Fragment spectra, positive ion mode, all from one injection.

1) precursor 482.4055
Major (> 50 %): m/z 57.0708 [C4H9+]	71.0864 [C5H11+]	89.0604	133.0861
Moderate (10–50 %): m/z 85.1019 [C6H13+]	177.1122	283.1753 [C12H27O7+]	465.3787 [C25H53O7+ loss of NH3]
Minor (≤ 10 %): m/z 55.0552	69.0707 [C5H9+]	73.0656	83.0865 [C6H11+]	87.0449	97.1020 [C7H13+]	99.1176 [C7H15+]	107.0709	111.1173 [C8H15+]	113.1331 [C8H17+]	117.0916	125.1326	127.1487	130.0865	195.1232	221.1385	239.1485	271.2643	315.2910	466.3821
Result: C25H56NO7+; most likely C25H52O7 as [M+NH4]+. No structure assigned. Class: Organooxygen compounds. Collision energy 27.5.
Chance of each structure for C25H52O7 [M+NH4]+: 30% CCCCCCCCCCCCCOCCOCCOCCOCCOCCOCCO | 10% CC(C)CCCCCCCCCCOCCOCCOCCOCCOCCOCCO | 60% other

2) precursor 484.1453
Major (> 50 %): m/z 137.0235 [C7H5O3+]
Minor (≤ 10 %): m/z 81.0342	85.0291	153.0184	177.0187	287.0555	305.0658 [C15H13O7+]
Result: C21H26NO12+; most likely C21H22O12 as [M+NH4]+. No structure assigned. Collision energy 27.5.

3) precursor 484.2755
Major (> 50 %): m/z 71.0499 [C4H7O+]	85.0290 [C4H5O2+]
Moderate (10–50 %): m/z 57.0344 [C3H5O+]	81.0706 [C6H9+]	129.0547 [C6H9O3+]	147.0652 [C6H11O4+]	159.1381 [C9H19O2+]
Minor (≤ 10 %): m/z 55.0550 [C4H7+]	67.0551 [C5H7+]	69.0343	69.0707	73.0292	75.0448 [C3H7O2+]	83.0498 [C5H7O+]	87.0446	93.0704	95.0862	97.0286	98.9760	111.0443 [C6H7O2+]	123.0806	123.1172 [C9H15+]	127.0392	145.0495	164.0917	269.1752	305.1055
Result: C21H42NO11+; most likely C21H38O11 as [M+NH4]+. No structure assigned. Collision energy 27.5.

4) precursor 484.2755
Major (> 50 %): m/z 71.0499 [C4H7O+]	85.0291 [C4H5O2+]	159.1380 [C9H19O2+]
Moderate (10–50 %): m/z 81.0706 [C6H9+]	83.0862 [C6H11+]	111.0444 [C6H7O2+]	123.1170 [C9H15+]	129.0548 [C6H9O3+]	141.1274 [C9H17O+]	147.0652 [C6H11O4+]
Minor (≤ 10 %): m/z 55.0551 [C4H7+]	57.0344 [C3H5O+]	59.0500 [C3H7O+]	67.0550	75.0447 [C3H7O2+]	83.0499 [C5H7O+]	95.0860	97.0289	97.1017	100.1127	127.0392	153.0548	164.0920	167.0340 [C8H7O4+]	182.1545	210.1495	309.1177	453.3448
Result: C21H42NO11+; most likely C21H38O11 as [M+NH4]+. No structure assigned. Collision energy 27.5.

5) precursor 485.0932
Major (> 50 %): m/z 153.0184 [C7H5O4+]
Minor (≤ 10 %): m/z 69.0343	79.0185	97.0290 [C5H5O2+]	125.0237 [C6H5O3+]	127.0391 [C6H7O3+]	143.0341 [C6H7O4+]	171.0288 [C7H7O5+]	297.0610 [C13H13O8+]
Result: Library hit: [3,4,5-trihydroxy-6-(3,4,5-trihydroxybenzoyl)oxyoxan-2-yl]methyl 3,4,5-trihydroxybenzoate; C20H20O14; [M+H]+; c1(C(=O)OCC2OC(OC(=O)c3cc(O)c(O)c(O)c3)C(O)C(O)C2O)cc(O)c(O)c(O)c1. No standard was run, so an isomer is possible. (Phenylpropanoids and polyketides > Tannins). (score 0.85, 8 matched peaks). Collision energy 27.5.

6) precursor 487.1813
Major (> 50 %): m/z 177.0547 [C10H9O3+]
Moderate (10–50 %): m/z 117.0338 [C8H5O+]	145.0285 [C9H5O2+]
Minor (≤ 10 %): m/z 81.0340	89.0391 [C7H5+]	149.0598 [C9H9O2+]	321.0970	339.1071 [C16H19O8+]
Result: Ion formula C22H31O12+; adduct and structure open. Collision energy 27.5.

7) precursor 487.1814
Major (> 50 %): m/z 177.0546 [C10H9O3+]
Moderate (10–50 %): m/z 117.0338 [C8H5O+]	145.0284 [C9H5O2+]
Minor (≤ 10 %): m/z 81.0342	85.0291	89.0391 [C7H5+]	149.0597 [C9H9O2+]	321.0958	339.1080 [C16H19O8+]
Result: C22H31O12+; most likely C22H30O12 as [M+H]+. No structure assigned. Collision energy 27.5.

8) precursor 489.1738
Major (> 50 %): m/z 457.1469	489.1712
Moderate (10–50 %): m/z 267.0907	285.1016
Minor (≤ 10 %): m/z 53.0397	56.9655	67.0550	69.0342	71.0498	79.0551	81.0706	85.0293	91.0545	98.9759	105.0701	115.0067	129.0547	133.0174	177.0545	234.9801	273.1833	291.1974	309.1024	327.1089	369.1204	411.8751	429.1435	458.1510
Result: Not annotated. Collision energy 27.5.

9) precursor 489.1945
Major (> 50 %): m/z 489.1937 [precursor]
Minor (≤ 10 %): m/z 71.0500 [C4H7O+]	85.0292 [C4H5O2+]	111.0057 [C3H4NaO3+]	111.0447 [C6H7O2+]	129.0548 [C6H9O3+]	147.0442 [C9H7O2+]	147.0653 [C6H11O4+]	153.0186 [C7H5O4+]	163.0390 [C9H7O3+]	165.0546 [C9H9O3+]	185.0423 [C6H10NaO5+]	203.0528 [C6H12NaO6+]	221.1150 [C11H18NaO3+]	247.1317	265.1442 [C15H21O4+]	265.1776 [C14H26NaO3+]	309.0601	309.1308 [C14H22NaO6+]	309.1645	327.1417 [C14H24NaO7+]	327.1788 [C15H28NaO6+]	383.1673 [C17H28NaO8+]	409.1855	471.1841 [C20H32NaO11+ loss of H2O]
Result: C20H34NaO12+; most likely C20H34O12 as [M+Na]+. No structure assigned. Collision energy 27.5.

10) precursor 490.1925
Major (> 50 %): m/z 71.0500 [C4H7O+]	85.0291 [C4H5O2+]
Moderate (10–50 %): m/z 57.0344 [C3H5O+]	129.0548 [C6H9O3+]	147.0442 [C9H7O2+]	147.0649 [C6H11O4+]	165.0550 [C9H9O3+]
Minor (≤ 10 %): m/z 55.0551	69.0343	73.0291	75.0448 [C3H7O2+]	83.0499 [C5H7O+]	87.0446	91.0549	97.0290 [C5H5O2+]	111.0447 [C6H7O2+]	119.0495 [C8H7O+]	127.0394	164.0920 [C6H14NO4+]	275.0913	293.1021 [C15H17O6+]	490.1950 [precursor]
Result: C21H32NO12+; most likely C21H28O12 as [M+NH4]+. No structure assigned. Collision energy 27.5.

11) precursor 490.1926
Major (> 50 %): m/z 71.0500 [C4H7O+]	85.0291 [C4H5O2+]
Moderate (10–50 %): m/z 57.0344 [C3H5O+]	83.0499 [C5H7O+]	129.0549 [C6H9O3+]	147.0442 [C9H7O2+]	147.0650 [C6H11O4+]	165.0548 [C9H9O3+]
Minor (≤ 10 %): m/z 55.0551	69.0344	73.0293	75.0449 [C3H7O2+]	87.0447	91.0551	97.0288 [C5H5O2+]	111.0447 [C6H7O2+]	119.0496 [C8H7O+]	127.0393	163.0393	164.0921 [C6H14NO4+]	207.0662	255.0854	275.0920	293.1014 [C15H17O6+]	490.1909 [precursor]
Result: C21H32NO12+; most likely C21H28O12 as [M+NH4]+. No structure assigned. Collision energy 27.5.

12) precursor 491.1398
Major (> 50 %): m/z 181.0496 [C9H9O4+]	191.0340 [C10H7O4+]	205.0497 [C11H9O4+]	209.0446 [C10H9O5+]	233.0445 [C12H9O5+]	251.0551 [C12H11O6+]	263.0551 [C13H11O6+]	275.0551	293.0656 [C14H13O7+]
Moderate (10–50 %): m/z 69.0343 [C4H5O+]	85.0291 [C4H5O2+]	133.0286 [C8H5O2+]	150.0315 [C8H6O3+•]	159.0443 [C10H7O2+]	163.0391 [C9H7O3+]	175.0392 [C10H7O3+]	177.0184 [C9H5O4+]	177.0547 [C10H9O3+]	179.0340 [C9H7O4+]	187.0390 [C11H7O3+]	193.0500 [C10H9O4+]	195.0289 [C9H7O5+]	197.0446 [C9H9O5+]	219.0651 [C12H11O4+]	221.0446 [C11H9O5+]	247.0601 [C13H11O5+]	281.0657 [C13H13O7+]	311.0762 [C14H15O8+]
Result: Ion formula C20H27O14+; adduct and structure open. Collision energy 27.5.

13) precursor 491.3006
Major (> 50 %): m/z 67.0551 [C5H7+]	79.0549 [C6H7+]	81.0341 [C5H5O+]	81.0706 [C6H9+]	91.0548 [C7H7+]	93.0704 [C7H9+]	105.0703 [C8H9+]	473.2894 [C28H41O6+ loss of H2O]	491.3011 [precursor]
Moderate (10–50 %): m/z 55.0551 [C4H7+]	69.0707 [C5H9+]	83.0498 [C5H7O+]	83.0862 [C6H11+]	85.0290 [C4H5O2+]	95.0497 [C6H7O+]	95.0860 [C7H11+]	107.0859 [C8H11+]	119.0859 [C9H11+]	129.0699 [C10H9+]	131.0859 [C10H11+]	133.1013 [C10H13+]	147.1169 [C11H15+]	171.1170 [C13H15+]	193.1224 [C12H17O2+]	207.1378 [C13H19O2+]	211.1328 [C12H19O3+]	267.1594 [C15H23O4+]	281.1742 [C16H25O4+]
Result: Ion formula C28H43O7+; adduct and structure open. Collision energy 27.5.

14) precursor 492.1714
Major (> 50 %): m/z 163.0390 [C9H7O3+]	295.0812 [C14H15O7+]
Moderate (10–50 %): m/z 85.0290 [C4H5O2+]	147.0440 [C9H7O2+]	161.0598 [C10H9O2+]	189.0547 [C11H9O3+]	193.0495 [C10H9O4+]	213.0547 [C13H9O3+]	217.0493 [C12H9O4+]	231.0651 [C13H11O4+]	235.0600 [C12H11O5+]	259.0602 [C14H11O5+]	277.0707
Minor (≤ 10 %): m/z 97.0290 [C5H5O2+]	103.0395 [C4H7O3+]	135.0443 [C8H7O2+]	139.0388 [C7H7O3+]	143.0492 [C10H7O+]	171.0445 [C11H7O2+]	175.0388 [C10H7O3+]	177.0539 [C10H9O3+]	181.0498 [C9H9O4+]	185.0590 [C12H9O2+]	191.0342 [C10H7O4+]	203.0707 [C12H11O3+]	205.0502 [C11H9O4+]	207.0654 [C11H11O4+]	215.0704 [C13H11O3+]
Result: C20H30NO13+; most likely C20H26O13 as [M+NH4]+. No structure assigned. Collision energy 27.5.

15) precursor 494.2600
Major (> 50 %): m/z 71.0499 [C4H7O+]	85.0291 [C4H5O2+]
Moderate (10–50 %): m/z 57.0344 [C3H5O+]	83.0498 [C5H7O+]	123.1171 [C9H15+]	129.0548 [C6H9O3+]	147.0652 [C6H11O4+]	151.1118 [C10H15O+]
Minor (≤ 10 %): m/z 55.0551	59.0499	67.0549	69.0342	69.0707	75.0448 [C3H7O2+]	81.0706 [C6H9+]	95.0495	97.0289	99.0446 [C5H7O2+]	109.0655	109.1016 [C8H13+]	111.0445 [C6H7O2+]	127.0393	164.0922	169.1225 [C10H17O2+]	243.1384	261.1490 [C16H21O3+]	279.1585	297.1687
Result: C22H40NO11+; most likely C22H36O11 as [M+NH4]+. No structure assigned. Collision energy 27.5.
Chance of each structure for C22H36O11 [M+NH4]+: 22% CC(C)=CCCC(C)=CC(=O)OC1OC(COC2OC(C)C(O)C(O)C2O)C(O)C(O)C1O | 78% other

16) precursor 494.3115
Major (> 50 %): m/z 459.2744 [C27H39O6+ loss of H2O + NH3]
Moderate (10–50 %): m/z 55.0552 [C4H7+]	67.0551 [C5H7+]	79.0550 [C6H7+]	81.0707 [C6H9+]	83.0861 [C6H11+]	91.0549 [C7H7+]	93.0705 [C7H9+]	95.0861 [C7H11+]	97.1018 [C7H13+]	103.0548 [C8H7+]	105.0702 [C8H9+]	107.0858 [C8H11+]	117.0702 [C9H9+]	119.0860 [C9H11+]	125.0963 [C8H13O+]	129.0699 [C10H9+]	131.0858 [C10H11+]	187.1486 [C14H19+]	189.1125 [C9H17O4+]	197.1330 [C15H17+]	215.1429 [C15H19O+]	227.1282 [C12H19O4+]	367.2272 [C24H31O3+]	385.2367 [C24H33O4+]	441.2642 [C27H37O5+ loss of 2 H2O + NH3]	476.3093	477.2844 [C27H41O7+ loss of NH3]
Result: C27H44NO7+; most likely C27H40O7 as [M+NH4]+. No structure assigned. Collision energy 27.5.

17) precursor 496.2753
Major (> 50 %): m/z 71.0499 [C4H7O+]	85.0291 [C4H5O2+]	107.0860 [C8H11+]
Moderate (10–50 %): m/z 57.0343 [C3H5O+]	79.0550 [C6H7+]	81.0706 [C6H9+]	83.0499 [C5H7O+]	91.0547 [C7H7+]	93.0705 [C7H9+]	95.0861 [C7H11+]	97.0653 [C6H9O+]	129.0548 [C6H9O3+]	135.1169 [C10H15+]	147.0652 [C6H11O4+]	167.0339 [C8H7O4+]	168.0374	317.0291
Minor (≤ 10 %): m/z 55.0551 [C4H7+]	67.0550 [C5H7+]	69.0706 [C5H9+]	75.0449 [C3H7O2+]	95.0497 [C6H7O+]	97.0290 [C5H5O2+]	105.0703 [C8H9+]	111.0445 [C6H7O2+]	127.0392 [C6H7O3+]	137.1324 [C10H17+]	309.1168
Result: C22H42NO11+; most likely C22H38O11 as [M+NH4]+. No structure assigned. Collision energy 27.5.

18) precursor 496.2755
Major (> 50 %): m/z 71.0499 [C4H7O+]	85.0291 [C4H5O2+]	107.0860 [C8H11+]
Moderate (10–50 %): m/z 57.0344 [C3H5O+]	83.0497 [C5H7O+]	91.0548 [C7H7+]	93.0704 [C7H9+]	129.0548 [C6H9O3+]	135.1169 [C10H15+]	147.0652 [C6H11O4+]	285.0031	317.0291
Minor (≤ 10 %): m/z 55.0550 [C4H7+]	69.0342 [C4H5O+]	75.0449 [C3H7O2+]	79.0549 [C6H7+]	81.0705 [C6H9+]	95.0861 [C7H11+]	97.0289 [C5H5O2+]	105.0703 [C8H9+]	109.1013 [C8H13+]	111.0444 [C6H7O2+]	121.1017 [C9H13+]	127.0393 [C6H7O3+]	145.0498 [C6H9O4+]	153.1273 [C10H17O+]	257.0084	302.0054
Result: C22H42NO11+; most likely C22H38O11 as [M+NH4]+. No structure assigned. Collision energy 27.5.

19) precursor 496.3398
Major (> 50 %): m/z 104.1074 [C5H14NO+]	184.0733 [C5H15NO4P+]
Moderate (10–50 %): m/z 60.0816 [C3H10N+]	86.0970 [C5H12N+]	125.0000 [C2H6O4P+]	496.3396 [precursor]
Minor (≤ 10 %): m/z 57.0707	71.0737	98.9847	478.3291 [C24H49NO6P+ loss of H2O]
Result: Fragments are those of a lysophosphatidylcholine. Mass fits LPC 16:0, C24H50NO7P, as [M+H]+. Branching and the place of the chain on the backbone are not determined. Collision energy 27.5.

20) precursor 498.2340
Major (> 50 %): m/z 105.0703 [C8H9+]	107.0859 [C8H11+]	163.1119 [C11H15O+]	191.1066 [C12H15O2+]
Moderate (10–50 %): m/z 69.0344 [C4H5O+]	79.0549 [C6H7+]	81.0342 [C5H5O+]	91.0549 [C7H7+]	93.0705 [C7H9+]	97.0288 [C5H5O2+]	97.0652 [C6H9O+]	99.0446 [C5H7O2+]	109.0289 [C6H5O2+]	119.0859 [C9H11+]	121.0652 [C8H9O+]	121.1015 [C9H13+]	127.0393 [C6H7O3+]	135.0806 [C9H11O+]	135.1170 [C10H15+]	145.1013 [C11H13+]	149.0961 [C10H13O+]	181.1223 [C11H17O2+]	209.1173 [C12H17O3+]	227.1278 [C12H19O4+]	301.1440 [C18H21O4+]	317.1384 [C18H21O5+]	335.1488 [C18H23O6+]	353.1593 [C18H25O7+]
Result: C24H36NO10+; most likely C24H32O10 as [M+NH4]+. No structure assigned. Collision energy 27.5.

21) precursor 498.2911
Major (> 50 %): m/z 85.0290 [C4H5O2+]	99.0809 [C6H11O+]	173.1537 [C10H21O2+]
Moderate (10–50 %): m/z 71.0499 [C4H7O+]	71.0863 [C5H11+]	129.0547 [C6H9O3+]
Minor (≤ 10 %): m/z 55.0551	57.0343 [C3H5O+]	67.0551	69.0706	75.0448	81.0708	83.0498 [C5H7O+]	97.0290	111.0445 [C6H7O2+]	127.0392	129.1276 [C8H17O+]	147.0651 [C6H11O4+]	155.0859 [C12H11+]	155.1427 [C10H19O+]	269.1747	281.0937	359.1234	462.1673	480.1759
Result: C22H44NO11+; most likely C22H40O11 as [M+NH4]+. No structure assigned. Class: Fatty Acyls. Collision energy 27.5.

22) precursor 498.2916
Major (> 50 %): m/z 71.0500 [C4H7O+]	81.0706 [C6H9+]	85.0292 [C4H5O2+]
Moderate (10–50 %): m/z 57.0344 [C3H5O+]	69.0707 [C5H9+]	83.0499 [C5H7O+]	95.0862 [C7H11+]	99.0810 [C6H11O+]	111.0444 [C6H7O2+]	129.0549 [C6H9O3+]	137.1327 [C10H17+]	147.0652 [C6H11O4+]	155.1432 [C10H19O+]	167.0705 [C9H11O3+]	173.1540 [C10H21O2+]
Minor (≤ 10 %): m/z 55.0551 [C4H7+]	57.0708 [C4H9+]	67.0550 [C5H7+]	73.0291 [C3H5O2+]	75.0448 [C3H7O2+]	79.0550 [C6H7+]	83.0863 [C6H11+]	93.0704 [C7H9+]	111.1174 [C8H15+]	127.0396 [C6H7O3+]	163.0601 [C6H11O5+]	209.0816 [C11H13O4+]	265.1805 [C16H25O3+]
Result: C22H44NO11+; most likely C22H40O11 as [M+NH4]+. No structure assigned. Class: Fatty Acyls. Collision energy 27.5.

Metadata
Organism listed for the study: Bergenia purpurascens
MS platform: Q Exactive
Title: Reference metabolome of Bergenia purpurascens, several tissues, redundant spectra removed
